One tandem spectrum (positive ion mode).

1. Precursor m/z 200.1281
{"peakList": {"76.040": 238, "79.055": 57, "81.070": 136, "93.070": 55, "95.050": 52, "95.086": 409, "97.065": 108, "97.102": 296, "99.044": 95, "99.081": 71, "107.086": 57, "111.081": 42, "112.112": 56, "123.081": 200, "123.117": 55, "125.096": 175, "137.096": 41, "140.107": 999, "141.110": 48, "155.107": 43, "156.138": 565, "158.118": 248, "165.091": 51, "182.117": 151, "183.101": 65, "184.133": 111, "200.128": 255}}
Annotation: Composition C10H18NO3+; not identified further. Possibly formed in the source. RT 1.7 min.
Fragment ions: 76.040 C2H6NO2+ | 79.055 C6H7+ | 81.070 C6H9+ | 93.070 C7H9+ | 95.050 C6H7O+ | 95.086 C7H11+ | 97.065 C6H9O+ | 97.102 C7H13+ | 99.044 C5H7O2+ | 99.081 C6H11O+ | 107.086 C8H11+ loss of C2H7NO3 | 111.081 C7H11O+ loss of C3H7NO2 | 112.112 C7H14N+ loss of C3H4O3 | 123.081 C8H11O+ loss of C2H7NO2 | 123.117 C9H15+ loss of CH3NO3 | 137.096 C9H13O+ loss of CH5NO2 | 140.107 C8H14NO+ loss of C2H4O2 | 155.107 C9H15O2+ loss of CH3NO | 156.138 C9H18NO+ loss of CO2 | 158.118 C8H16NO2+ loss of C2H2O | 165.091 C10H13O2+ loss of H2O + NH3 | 182.117 C10H16NO2+ loss of H2O | 200.128 precursor

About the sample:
Source: Homo sapiens
Acquired on: Q Exactive
Preparation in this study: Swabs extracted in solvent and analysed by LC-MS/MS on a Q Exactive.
Area: left
Material: skin swab
Data set: MS Group 3 through 3
Keywords: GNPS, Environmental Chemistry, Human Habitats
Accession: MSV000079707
